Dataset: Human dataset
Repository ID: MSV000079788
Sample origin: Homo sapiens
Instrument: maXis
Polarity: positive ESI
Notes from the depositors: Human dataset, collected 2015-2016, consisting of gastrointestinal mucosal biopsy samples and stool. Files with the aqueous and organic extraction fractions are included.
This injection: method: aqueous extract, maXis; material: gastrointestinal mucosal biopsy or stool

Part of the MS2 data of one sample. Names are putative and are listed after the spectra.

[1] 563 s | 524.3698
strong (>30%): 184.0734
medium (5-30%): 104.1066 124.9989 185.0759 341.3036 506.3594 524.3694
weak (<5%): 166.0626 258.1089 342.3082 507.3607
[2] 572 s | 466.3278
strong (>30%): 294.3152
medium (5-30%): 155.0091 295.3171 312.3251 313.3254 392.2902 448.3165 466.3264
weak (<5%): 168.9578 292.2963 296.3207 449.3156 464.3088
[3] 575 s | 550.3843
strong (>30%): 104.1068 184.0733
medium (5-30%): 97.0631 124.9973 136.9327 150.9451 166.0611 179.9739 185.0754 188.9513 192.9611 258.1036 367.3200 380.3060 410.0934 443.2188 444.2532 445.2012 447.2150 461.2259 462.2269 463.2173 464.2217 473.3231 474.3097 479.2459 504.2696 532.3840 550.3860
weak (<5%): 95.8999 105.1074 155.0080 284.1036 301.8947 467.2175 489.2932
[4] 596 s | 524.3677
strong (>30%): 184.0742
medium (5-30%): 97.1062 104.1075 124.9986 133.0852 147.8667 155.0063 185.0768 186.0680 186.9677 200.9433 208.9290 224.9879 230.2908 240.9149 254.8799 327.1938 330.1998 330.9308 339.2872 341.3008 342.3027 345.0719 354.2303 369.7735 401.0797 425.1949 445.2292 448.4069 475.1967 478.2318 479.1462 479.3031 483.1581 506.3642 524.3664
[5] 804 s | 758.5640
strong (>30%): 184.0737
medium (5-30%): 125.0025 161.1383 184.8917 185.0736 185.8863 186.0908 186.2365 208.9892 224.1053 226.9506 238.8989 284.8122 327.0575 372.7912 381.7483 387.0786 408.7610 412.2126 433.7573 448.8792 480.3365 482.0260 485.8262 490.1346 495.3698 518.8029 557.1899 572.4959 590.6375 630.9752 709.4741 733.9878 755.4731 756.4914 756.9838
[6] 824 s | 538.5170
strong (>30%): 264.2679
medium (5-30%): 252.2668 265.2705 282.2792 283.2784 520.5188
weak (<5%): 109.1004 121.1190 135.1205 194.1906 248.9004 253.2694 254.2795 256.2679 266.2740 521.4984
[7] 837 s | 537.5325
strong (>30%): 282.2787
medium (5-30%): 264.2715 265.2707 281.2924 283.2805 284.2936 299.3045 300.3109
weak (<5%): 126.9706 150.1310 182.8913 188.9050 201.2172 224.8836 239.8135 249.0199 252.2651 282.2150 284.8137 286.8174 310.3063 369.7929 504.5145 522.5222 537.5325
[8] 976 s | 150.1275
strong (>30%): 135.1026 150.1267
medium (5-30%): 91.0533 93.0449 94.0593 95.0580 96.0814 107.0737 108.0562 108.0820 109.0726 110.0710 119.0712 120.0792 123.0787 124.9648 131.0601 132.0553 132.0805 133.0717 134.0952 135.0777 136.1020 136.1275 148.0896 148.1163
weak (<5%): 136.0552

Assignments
1 (524.3698): LPC 18:0, C26H54NO7P, [M+H]+; lysophosphatidylcholine by its class-specific fragments. Branching and the place of the chain on the backbone are not determined.
Peak assignments: m/z 524.3694 C26H55NO7P+ (precursor); m/z 506.3594 C26H53NO6P+ (loss of H2O); m/z 341.3036 C21H41O3+; m/z 184.0734 C5H15NO4P+; m/z 124.9989 C2H6O4P+; m/z 104.1066 C5H14NO+
2 (466.3278): Likely formula C23H48NO6P ([M+H]+, ion C23H49NO6P+). Likely class: Glycerophospholipids.
Peak assignments: m/z 466.3264 C23H49NO6P+ (precursor); m/z 448.3165 C23H47NO5P+ (loss of H2O); m/z 392.2902 C20H43NO4P+ (loss of C3H6O2); m/z 312.3251 C20H42NO+; m/z 294.3152 C20H40N+; m/z 155.0091 C3H8O5P+
Structure candidates for C23H48NO6P [M+H]+, most likely first: 0.09 CCCCCCCCC=CCCCCCCCCNCCOP(=O)(O)OCC(O)CO (in silico); 0.91 not listed
3 (550.3843): lysophosphatidylcholine; LPC 20:1; C28H56NO7P; [M+H]+.
Peak assignments: m/z 550.3860 C28H57NO7P+ (precursor); m/z 367.3200 C23H43O3+; m/z 284.1036 C13H19NO4P+; m/z 184.0733 C5H15NO4P+; m/z 166.0611 C5H13NO3P+; m/z 104.1068 C5H14NO+
4 (524.3677): Level 3: LPC 18:0 | C26H54NO7P | [M+H]+.
Peak assignments: m/z 524.3664 C26H55NO7P+ (precursor); m/z 339.2872 C21H39O3+; m/z 327.1938 C14H32O6P+; m/z 124.9986 C2H6O4P+; m/z 104.1075 C5H14NO+
5 (758.5640): phosphatidylcholine; PC 34:2; C42H80NO8P; [M+H]+.
Peak assignments: m/z 186.0908 C12H12NO+; m/z 184.0737 C5H15NO4P+
6 (538.5170): Head-group and chain ions give ceramide: Cer 18:1;O2/16:0, C34H67NO3, [M+H]+.
Peak assignments: m/z 282.2792 C18H36NO+; m/z 264.2679 C18H34N+; m/z 252.2668 C17H34N+
7 (537.5325): Likely formula C34H68N2O2 ([M+H]+, ion C34H69N2O2+). Likely class: Fatty Acyls.
Peak assignments: m/z 537.5325 C34H69N2O2+ (precursor); m/z 299.3045 C18H39N2O+; m/z 284.2936 C18H38NO+; m/z 282.2787 C18H36NO+; m/z 281.2924 C18H37N2+
Structure candidates for C34H68N2O2 [M+H]+, most likely first: 0.56 N-[2-(hexadecanoylamino)ethyl]hexadecanamide, CCCCCCCCCCCCCCCC(=O)NCCNC(=O)CCCCCCCCCCCCCCC; 0.44 not listed
8 (150.1275): The ion is C10H16N+.
Peak assignments: m/z 150.1267 C10H16N+ (precursor); m/z 134.0952 C9H12N+ (loss of CH4); m/z 96.0814 C6H10N+ (loss of C4H6); m/z 91.0533 C7H7+ (loss of C3H9N)
